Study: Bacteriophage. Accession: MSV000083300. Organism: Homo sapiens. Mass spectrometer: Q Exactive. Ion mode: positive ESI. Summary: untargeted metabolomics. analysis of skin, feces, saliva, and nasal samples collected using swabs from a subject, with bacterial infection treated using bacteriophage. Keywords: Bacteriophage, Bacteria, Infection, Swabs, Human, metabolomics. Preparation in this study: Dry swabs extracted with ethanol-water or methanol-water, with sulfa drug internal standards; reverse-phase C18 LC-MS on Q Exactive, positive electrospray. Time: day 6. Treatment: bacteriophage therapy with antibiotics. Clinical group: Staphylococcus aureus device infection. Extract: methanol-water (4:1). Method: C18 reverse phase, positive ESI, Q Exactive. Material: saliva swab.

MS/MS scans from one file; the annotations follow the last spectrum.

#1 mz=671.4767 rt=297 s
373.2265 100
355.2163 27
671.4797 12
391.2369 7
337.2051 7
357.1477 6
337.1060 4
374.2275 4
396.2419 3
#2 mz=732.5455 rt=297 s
59.0497 100 C3H7O+
117.0911 40 C6H13O2+
175.1331 13 C9H19O3+
57.0340 9 C3H5O+
115.0754 5 C6H11O2+
233.1750 5 C12H25O4+
#3 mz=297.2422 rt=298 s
57.0704 100 C4H9+
81.0701 87 C6H9+
121.1013 73 C9H13+ (loss of C9H20O3)
279.2325 71 C18H31O2+ (loss of H2O)
141.1274 66 C9H17O+ (loss of C9H16O2)
95.0856 66 C7H11+
71.0859 60 C5H11+
67.0546 47 C5H7+
135.1169 45 C10H15+ (loss of C8H18O3)
109.1013 42 C8H13+ (loss of C10H20O3)
127.1118 40 C8H15O+ (loss of C10H18O2)
261.2216 39 C18H29O+ (loss of 2 H2O)
93.0700 37 C7H9+
69.0703 31 C5H9+
123.1169 27 C9H15+ (loss of C9H18O3)
107.0855 23 C8H11+ (loss of C10H22O3)
83.0857 22 C6H11+
233.2263 21 C17H29+ (loss of CH2O2 + H2O)
243.2110 19 C18H27+ (loss of 3 H2O)
97.1012 17 C7H13+
123.0803 17 C8H11O+ (loss of C10H22O2)
55.0548 16 C4H7+
#4 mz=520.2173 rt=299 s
149.0598 100 C9H9O2+
193.0860 13 C11H13O3+
105.0335 12 C7H5O+
99.0441 5 C5H7O2+
337.1284 4 C17H21O7+ (loss of C9H13NO3)
#5 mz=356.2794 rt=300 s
356.2801 100 precursor
128.1434 98 C8H18N+
296.2584 67 C18H34NO2+ (loss of C2H4O2)
170.1539 27 C10H20NO+ (loss of C10H18O3)
95.0856 21 C7H11+
338.2689 19 C20H36NO3+ (loss of H2O)
279.2322 18 C18H31O2+ (loss of C2H7NO2)
261.2211 18 C18H29O+ (loss of C2H9NO3)
278.2485 14 C18H32NO+ (loss of C2H6O3)
142.1591 14 C9H20N+
105.0336 14 C7H5O+
81.0702 13 C6H9+
140.1070 13 C8H14NO+
69.0701 11 C5H9+
60.0449 9 C2H6NO+
67.0546 9 C5H7+
183.1378 9 C11H19O2+ (loss of C9H19NO2)
121.1014 8 C9H13+
109.1011 8 C8H13+
153.1277 8 C10H17O+
83.0857 8 C6H11+
107.0854 8 C8H11+
#6 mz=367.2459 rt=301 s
367.2459 100 precursor
211.0943 36 C9H16NaO4+ (loss of C10H20O)
149.0598 21 C9H9O2+
101.0234 11 C4H5O3+
180.9899 10
81.0701 7 C6H9+
158.0970 7
119.0855 7 C9H11+
99.0444 7 C5H7O2+
95.0858 6 C7H11+
107.0856 6 C8H11+
181.0838 6 C8H14NaO3+ (loss of C11H22O2)
109.1017 5 C8H13+
67.0547 5 C5H7+
55.0549 5 C4H7+
133.1011 5 C10H13+
123.0803 5 C8H11O+
125.0958 5 C8H13O+
93.0699 4 C7H9+
97.0650 4 C6H9O+
173.1324 4 C13H17+ (loss of C6H19NaO5)
71.0857 4 C5H11+
#7 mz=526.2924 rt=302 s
385.2740 100 C25H37O3+ (loss of C2H8NO4P)
93.0700 24 C7H9+
91.0543 23 C7H7+
67.0547 22 C5H7+
79.0545 20 C6H7+
81.0701 18 C6H9+
95.0855 16 C7H11+
105.0699 13 C8H9+
131.0855 13 C10H11+
119.0856 13 C9H11+
157.0837 11
261.1090 9 C8H22O7P+
107.0856 9 C8H11+
262.1136 9
133.1014 9 C10H13+
117.0698 8 C9H9+
145.1010 8 C11H13+
306.1036 8
121.1011 7 C9H13+
305.1002 5
69.0703 5 C5H9+
109.1013 5 C8H13+
#8 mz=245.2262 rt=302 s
245.2265 100 precursor
133.1012 32 C10H13+ (loss of C8H16)
147.1169 26 C11H15+ (loss of C7H14)
119.0856 24 C9H11+ (loss of C9H18)
161.1326 23 C12H17+ (loss of C6H12)
95.0856 18 C7H11+ (loss of C11H18)
175.1482 16 C13H19+ (loss of C5H10)
105.0699 16 C8H9+ (loss of C10H20)
81.0701 15 C6H9+ (loss of C12H20)
121.1012 15 C9H13+ (loss of C9H16)
91.0542 14 C7H7+ (loss of C11H22)
163.1482 11 C12H19+ (loss of C6H10)
93.0700 11 C7H9+ (loss of C11H20)
107.0856 11 C8H11+ (loss of C10H18)
189.1638 11 C14H21+ (loss of C4H8)
109.1012 10 C8H13+ (loss of C10H16)
149.1326 10 C11H17+ (loss of C7H12)
67.0546 10 C5H7+ (loss of C13H22)
135.1169 9 C10H15+ (loss of C8H14)
57.0704 7 C4H9+ (loss of C14H20)
123.1169 6 C9H15+ (loss of C9H14)
79.0544 6 C6H7+ (loss of C12H22)
#9 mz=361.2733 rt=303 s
81.0701 100 C6H9+
93.0700 95 C7H9+
95.0856 92 C7H11+
67.0546 92 C5H7+
119.0855 87 C9H11+
91.0542 84 C7H7+
79.0544 69 C6H7+
107.0856 62 C8H11+
133.1013 62 C10H13+
121.1012 57 C9H13+
69.0702 56 C5H9+
105.0701 55 C8H9+
109.1014 44 C8H13+
361.2744 43 precursor
131.0856 41 C10H11+
125.0958 38 C8H13O+
55.0548 33 C4H7+
129.0546 33 C6H9O3+
147.1171 33 C11H15+
203.1802 30 C15H23+ (loss of C8H14O3)
57.0340 28 C3H5O+
97.0650 28 C6H9O+
#10 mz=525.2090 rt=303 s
525.2102 100 precursor
157.0836 38 C6H14NaO3+
261.1100 34 C13H18NaO4+
305.0998 25 C14H18NaO6+
409.1261 14 C21H22NaO7+ (loss of C6H12O2)
403.1731 9 C20H28NaO7+ (loss of C7H6O2)
189.0160 4 C8H6NaO4+
287.0890 3 C14H16NaO5+
139.0734 2 C6H12NaO2+
81.0701 2 C6H9+
59.0497 2 C3H7O+
89.0602 2 C4H9O2+
105.0334 2 C7H5O+
107.0856 2 C8H11+
95.0856 2 C7H11+
109.1010 1
305.1349 1
163.0757 1
97.1015 1
340.2948 1
125.0963 1
83.0856 1
#11 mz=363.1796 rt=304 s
363.1786 100 precursor
209.1173 81 C12H17O3+ (loss of C8H10O3)
319.1545 52 C18H23O5+ (loss of C2H4O)
193.0497 51 C10H9O4+ (loss of C10H18O2)
149.0235 42 C8H5O3+
257.1171 17 C16H17O3+ (loss of C4H10O3)
125.0597 14 C7H9O2+
95.0854 12 C7H11+
229.1219 10 C15H17O2+ (loss of C5H10O4)
109.1010 10 C8H13+
107.0852 10 C8H11+
93.0697 9 C7H9+
81.0699 9 C6H9+
83.0856 9 C6H11+
121.1007 8 C9H13+
275.1273 8 C16H19O4+ (loss of C4H8O2)
105.0698 7 C8H9+
135.1165 7 C10H15+
67.0546 7 C5H7+
247.1312 6
147.0434 6 C9H7O2+
111.1168 6 C8H15+
#12 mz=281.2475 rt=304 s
81.0701 100 C6H9+
95.0856 94 C7H11+ (loss of C11H22O2)
109.1013 56 C8H13+ (loss of C10H20O2)
71.0859 50 C5H11+
57.0704 50 C4H9+
69.0703 47 C5H9+
83.0857 46 C6H11+ (loss of C12H22O2)
67.0546 38 C5H7+
97.1013 36 C7H13+ (loss of C11H20O2)
123.1171 31 C9H15+ (loss of C9H18O2)
263.2013 28
55.0548 27 C4H7+
107.0857 25 C8H11+ (loss of C10H22O2)
109.0646 23 C7H9O+ (loss of C11H24O)
137.1326 22 C10H17+ (loss of C8H16O2)
121.1011 21 C9H13+ (loss of C9H20O2)
93.0700 20 C7H9+ (loss of C11H24O2)
147.1170 20 C11H15+ (loss of C7H18O2)
133.1013 19 C10H13+ (loss of C8H20O2)
85.1012 18 C6H13+ (loss of C12H20O2)
155.1425 18 C10H19O+ (loss of C8H14O)
141.1274 17 C9H17O+ (loss of C9H16O)
#13 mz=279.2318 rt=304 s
81.0701 100 C6H9+ (loss of C12H22O2)
95.0855 91 C7H11+ (loss of C11H20O2)
279.2318 84 precursor
67.0546 66 C5H7+
109.1012 48 C8H13+ (loss of C10H18O2)
57.0704 38 C4H9+
121.1012 31 C9H13+ (loss of C9H18O2)
123.1168 27 C9H15+ (loss of C9H16O2)
135.1168 23 C10H15+ (loss of C8H16O2)
93.0699 23 C7H9+ (loss of C11H22O2)
71.0858 23 C5H11+
107.0855 22 C8H11+ (loss of C10H20O2)
261.2215 21 C18H29O+ (loss of H2O)
69.0702 18 C5H9+
141.1273 17 C9H17O+ (loss of C9H14O)
83.0857 17 C6H11+ (loss of C12H20O2)
137.1325 17 C10H17+ (loss of C8H14O2)
127.1117 15 C8H15O+ (loss of C10H16O)
149.1326 13 C11H17+ (loss of C7H14O2)
79.0544 13 C6H7+
243.2110 10 C18H27+ (loss of 2 H2O)
173.1325 9
#14 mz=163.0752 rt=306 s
163.0752 100 precursor
119.0491 69 C8H7O+ (loss of C2H4O)
105.0335 23 C7H5O+ (loss of C3H6O)
91.0541 2
#15 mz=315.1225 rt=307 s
149.0598 100 C9H9O2+ (loss of C9H10O3)
105.0337 29 C7H5O+
187.1118 24 C13H15O+ (loss of C5H4O4)
81.0702 18 C6H9+
121.1011 14 C9H13+ (loss of C9H6O5)
83.0857 14 C6H11+
57.0705 14 C4H9+
93.0699 13 C7H9+
109.1011 13 C8H13+
95.0858 13 C7H11+
149.0485 13
71.0858 12 C5H11+
107.0857 12 C8H11+
133.1009 11 C10H13+ (loss of C8H6O5)
145.1009 10 C11H13+ (loss of C7H6O5)
71.0497 10 C4H7O+
159.1175 10 C12H15+ (loss of C6H4O5)
97.1015 9 C7H13+
163.0752 8 C10H11O2+ (loss of C8H8O3)
196.8349 8
73.0289 7 C3H5O2+
297.1859 7
#16 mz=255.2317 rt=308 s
83.0858 100 C6H11+ (loss of C10H20O2)
69.0703 99 C5H9+ (loss of C11H22O2)
57.0704 93 C4H9+ (loss of C12H22O2)
71.0859 88 C5H11+ (loss of C11H20O2)
81.0702 83 C6H9+ (loss of C10H22O2)
95.0857 81 C7H11+ (loss of C9H20O2)
97.1014 73 C7H13+ (loss of C9H18O2)
135.1171 63 C10H15+ (loss of C6H16O2)
219.2113 61 C16H27+ (loss of 2 H2O)
121.1012 59 C9H13+ (loss of C7H18O2)
149.1326 57
109.1012 52 C8H13+ (loss of C8H18O2)
107.0855 52 C8H11+ (loss of C8H20O2)
55.0548 48 C4H7+
157.0797 47
237.2216 43 C16H29O+ (loss of H2O)
93.0701 43 C7H9+ (loss of C9H22O2)
85.1014 39 C6H13+ (loss of C10H18O2)
163.1479 38
97.0650 31 C6H9O+ (loss of C10H22O)
139.1115 30 C9H15O+ (loss of C7H16O)
125.0962 28 C8H13O+ (loss of C8H18O)
#17 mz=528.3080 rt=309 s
387.2898 100 C25H39O3+ (loss of C2H8NO4P)
93.0701 22 C7H9+
81.0702 20 C6H9+
95.0855 20 C7H11+
91.0545 19 C7H7+
67.0546 16 C5H7+
79.0545 13 C6H7+
107.0855 10 C8H11+
105.0700 10 C8H9+
119.0857 9 C9H11+
131.0857 9 C10H11+
55.0549 7 C4H7+
89.0597 7
121.1012 7 C9H13+
114.1278 6 C7H16N+
133.1015 6 C10H13+
147.1169 6 C11H15+
69.0704 6 C5H9+
145.1016 6 C11H13+
117.0701 5 C9H9+
57.0341 5 C3H5O+
168.1391 4 C10H18NO+
#18 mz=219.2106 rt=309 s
219.2110 100 precursor
135.1168 56 C10H15+ (loss of C6H12)
121.1012 54 C9H13+ (loss of C7H14)
149.1326 44 C11H17+ (loss of C5H10)
107.0856 35 C8H11+ (loss of C8H16)
93.0700 33 C7H9+ (loss of C9H18)
81.0701 31 C6H9+ (loss of C10H18)
95.0856 28 C7H11+ (loss of C9H16)
163.1482 27 C12H19+ (loss of C4H8)
109.1013 19 C8H13+ (loss of C8H14)
67.0546 16 C5H7+ (loss of C11H20)
79.0544 15 C6H7+ (loss of C10H20)
69.0703 12 C5H9+ (loss of C11H18)
177.1639 12 C13H21+ (loss of C3H6)
123.1168 12 C9H15+ (loss of C7H12)
137.1325 10 C10H17+ (loss of C6H10)
83.0858 9 C6H11+ (loss of C10H16)
57.0704 6 C4H9+ (loss of C12H18)
55.0548 5 C4H7+ (loss of C12H20)
97.1012 5 C7H13+ (loss of C9H14)
151.1485 3 C11H19+ (loss of C5H8)
119.0853 3 C9H11+ (loss of C7H16)
#19 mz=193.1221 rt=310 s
193.1224 100 precursor
105.0336 30 C7H5O+ (loss of C5H12O)
149.0599 28 C9H9O2+ (loss of C3H8)
109.0648 8 C7H9O+ (loss of C5H8O)
175.1482 8
135.1168 7 C10H15+ (loss of C2H2O2)
123.0441 7 C7H7O2+ (loss of C5H10)
107.0856 5 C8H11+ (loss of C4H6O2)
133.1013 5 C10H13+ (loss of C2H4O2)
119.0856 4 C9H11+ (loss of C3H6O2)
95.0492 4 C6H7O+ (loss of C6H10O)
95.0856 4 C7H11+ (loss of C5H6O2)
93.0699 4 C7H9+ (loss of C5H8O2)
105.0700 3 C8H9+ (loss of C4H8O2)
123.1169 3 C9H15+ (loss of C3H2O2)
137.0961 3 C9H13O+ (loss of C3H4O)
109.1013 3 C8H13+ (loss of C4H4O2)
81.0701 3 C6H9+ (loss of C6H8O2)
81.0337 3 C5H5O+ (loss of C7H12O)
69.0703 2 C5H9+ (loss of C7H8O2)
85.0650 2 C5H9O+ (loss of C7H8O)
71.0495 2 C4H7O+ (loss of C8H10O)
#20 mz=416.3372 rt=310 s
85.0286 100 C4H5O2+
416.3383 64 precursor
60.0812 14 C3H10N+
145.0496 8 C6H9O4+
172.9437 4
190.9529 3
97.1012 3
103.0389 3
125.0967 3

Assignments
1 (671.4767): Not annotated.
2 (732.5455): [M+NH4]+ of C36H74O13: PPG (12), CC(O)COC(C)COC(C)COC(C)COC(C)COC(C)COC(C)COC(C)COC(C)COC(C)COC(C)COC(C)CO. Likely class: Organooxygen compounds. Confidence 0.95.
Possible structures for C36H74O13 [M+NH4]+ (probability): PPG (12), CC(O)COC(C)COC(C)COC(C)COC(C)COC(C)COC(C)COC(C)COC(C)COC(C)COC(C)COC(C)CO: 95% | something else: 5%
3 (297.2422): Ion formula C18H33O3+; adduct and structure open. Confidence 1.00.
4 (520.2173): Ion C26H34NO10+, likely [M+NH4]+ of C26H30O10; structure open. Likely class: Benzene and substituted derivatives.
Possible structures for C26H30O10 [M+NH4]+ (probability): O=C(CCC(=O)OCCOCCOC(=O)c1ccccc1)OCCOCCOC(=O)c1ccccc1 (in silico): 23% | something else: 77%
5 (356.2794): Ion formula C20H38NO4+; adduct and structure open. Confidence 0.99.
6 (367.2459): Ion C19H36NaO5+, likely [M+Na]+ of C19H36O5; structure open.
7 (526.2924): [M+H]+ of LPE 22:6, C27H44NO7P (rule-based lipid annotation).
8 (245.2262): Ion formula C18H29+; adduct and structure open. Confidence 1.00.
9 (361.2733): Ion formula C23H37O3+; adduct and structure open. Confidence 1.00.
10 (525.2090): Ion C27H34NaO9+, likely [M+Na]+ of C27H34O9; structure open. Likely class: Benzene and substituted derivatives.
11 (363.1796): Ion formula C20H27O6+; adduct and structure open. Confidence 0.97.
12 (281.2475): Ion formula C18H33O2+; adduct and structure open.
13 (279.2318): Ion formula C18H31O2+; adduct and structure open. Likely class: Fatty Acyls. Confidence 1.00.
14 (163.0752): Ion formula C10H11O2+; adduct and structure open.
15 (315.1225): Tentative composition C18H19O5+.
16 (255.2317): Ion formula C16H31O2+; adduct and structure open.
17 (528.3080): Level 3: LPE 22:5 | C27H46NO7P | [M+H]+. The chain is known only by its carbons and double bonds.
18 (219.2106): Ion formula C16H27+; adduct and structure open. Confidence 1.00.
19 (193.1221): Ion formula C12H17O2+; adduct and structure open.
20 (416.3372): Level 3: CAR 16:0;O | C23H45NO5 | [M+H]+. Only the carbons, unsaturation and extra oxygens of the chain are known.
